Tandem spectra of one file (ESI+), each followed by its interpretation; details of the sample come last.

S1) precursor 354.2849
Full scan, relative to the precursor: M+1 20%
- [59.050, 62] [C3H7O+]
- [87.044, 47] [C4H7O2+]
- [101.096, 21]
- [103.075, 1000] [C5H11O2+]
- [119.071, 20]
- [121.858, 12]
- [127.941, 11]
- [163.133, 40] [C8H19O3+ loss of C9H21NO3]
- [175.132, 84] [C9H19O3+ loss of C8H21NO3]
- [320.034, 12]
Identity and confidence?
Likely formula C17H36O6 ([M+NH4]+, ion C17H40NO6+). Class: Organooxygen compounds. Estimated probability 0.93. Eluted at 624 s. CE 22.5.
Structure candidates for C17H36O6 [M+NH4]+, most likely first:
CCCCOCCOCCOCOCCOCCOCCCC: 0.24
none of these: 0.76

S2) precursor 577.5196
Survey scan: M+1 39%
- [57.070, 74] [C4H9+]
- [67.054, 51] [C5H7+]
- [69.070, 47] [C5H9+]
- [71.086, 80] [C5H11+]
- [81.070, 84] [C6H9+]
- [83.086, 120] [C6H11+]
- [85.101, 56] [C6H13+]
- [95.086, 117] [C7H11+]
- [97.101, 72] [C7H13+]
- [109.101, 111] [C8H13+]
- [111.117, 20] [C8H15+]
- [121.101, 20] [C9H13+]
- [123.117, 49] [C9H15+]
- [135.117, 34] [C10H15+]
- [137.133, 18] [C10H17+]
- [239.237, 74] [C16H31O+]
- [265.252, 79] [C18H33O+]
- [577.519, 1000] [C37H69O4+ precursor]
Best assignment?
Composition C37H69O4+; not identified further. Class: Glycerolipids. Estimated probability 1.00. Eluted at 625 s. CE 22.5.

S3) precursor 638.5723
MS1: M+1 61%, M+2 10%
- [67.056, 15]
- [67.060, 42]
- [69.070, 13]
- [81.070, 44] [C6H9+]
- [83.086, 23]
- [88.112, 13]
- [95.085, 46] [C7H11+]
- [95.979, 12]
- [97.101, 40]
- [109.101, 25]
- [135.117, 15]
- [151.148, 12]
- [247.241, 11]
- [265.253, 105] [C18H33O+]
- [339.289, 935] [C21H39O3+]
- [418.277, 14]
- [479.580, 12]
- [603.535, 1000] [C39H71O4+ loss of H2O + NH3]
Best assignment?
Lipid: DG 18:1_18:1 (C39H72O5, [M+NH4]+). Double-bond positions are not determined. Eluted at 627 s. CE 22.5.

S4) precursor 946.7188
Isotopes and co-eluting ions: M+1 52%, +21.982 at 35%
- [91.005, 69]
- [108.064, 61]
- [128.853, 79]
- [154.135, 77]
- [255.774, 71]
- [264.269, 1000] [C18H34N+]
- [543.368, 85]
- [586.593, 133] [C40H76NO+]
- [604.602, 617] [C40H78NO2+]
- [854.025, 91]
- [928.697, 131]
Annotation?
Likely formula C52H99NO13 ([M+H]+, ion C52H100NO13+). Class: Sphingolipids. Estimated probability 0.95. Eluted at 629 s. CE 22.5.

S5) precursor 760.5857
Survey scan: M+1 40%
- [86.097, 16]
- [184.073, 1000] [C5H15NO4P+]
- [403.843, 10]
- [619.559, 11]
- [688.988, 10]
- [760.587, 58] [C42H83NO8P+ precursor]
What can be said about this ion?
PC 34:1, C42H82NO8P, [M+H]+; phosphatidylcholine by its class-specific fragments. Eluted at 630 s. CE 22.5.

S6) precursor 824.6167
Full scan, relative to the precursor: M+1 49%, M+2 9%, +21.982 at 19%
- [184.073, 68] [C5H15NO4P+]
- [232.024, 35]
- [243.747, 32]
- [395.352, 350] [C25H47O3+]
- [683.597, 1000] [C45H79O4+ loss of C2H8NO4P]
Best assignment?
Composition C47H87NO8P+; not identified further. Class: Glycerophospholipids. Estimated probability 0.99. Eluted at 631 s. CE 22.5.

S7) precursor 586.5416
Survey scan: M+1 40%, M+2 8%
- [57.070, 21]
- [71.086, 24]
- [81.070, 18]
- [83.085, 18]
- [85.101, 17]
- [88.112, 24]
- [95.086, 18]
- [109.101, 22]
- [200.220, 14]
- [239.238, 67] [C16H31O+]
- [257.249, 16]
- [285.242, 30]
- [307.976, 14]
- [313.274, 1000] [C19H37O3+]
- [341.304, 18]
- [408.180, 14]
- [551.419, 20]
- [551.504, 567] [C35H67O4+ loss of H2O + NH3]
Identity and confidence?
Fragments are those of a diacylglycerol. Mass fits DG 16:0_16:0, C35H68O5, as [M+NH4]+. Eluted at 632 s. CE 22.5.

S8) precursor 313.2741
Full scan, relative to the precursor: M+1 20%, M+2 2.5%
- [57.034, 20] [C3H5O+]
- [57.070, 126] [C4H9+]
- [69.070, 17] [C5H9+]
- [69.922, 19]
- [71.086, 118] [C5H11+]
- [81.070, 44] [C6H9+]
- [83.086, 29] [C6H11+]
- [85.101, 91] [C6H13+]
- [93.063, 18]
- [95.080, 18]
- [95.086, 76] [C7H11+]
- [109.101, 79] [C8H13+]
- [239.237, 42] [C16H31O+ loss of C3H6O2]
- [257.246, 75] [C16H33O2+ loss of C3H4O]
- [273.107, 23]
- [313.274, 1000] [C19H37O3+ precursor]
Annotation?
Composition C19H37O3+; not identified further. Class: Glycerolipids. Possibly formed in the source. Estimated probability 1.00. Eluted at 633 s. CE 22.5.

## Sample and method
Organism or sample type: Homo sapiens
Mass spectrometer: Thermo Q Exactive Orbitrap
Run details: method: Reversed phase; Acquity CSH C18 (100 x 2.1mm, 1.7um); treatment: desaturase inhibitor; strain: HepG2; time: 24 h; material: HepG2 cells; variable: SDC_i
Title: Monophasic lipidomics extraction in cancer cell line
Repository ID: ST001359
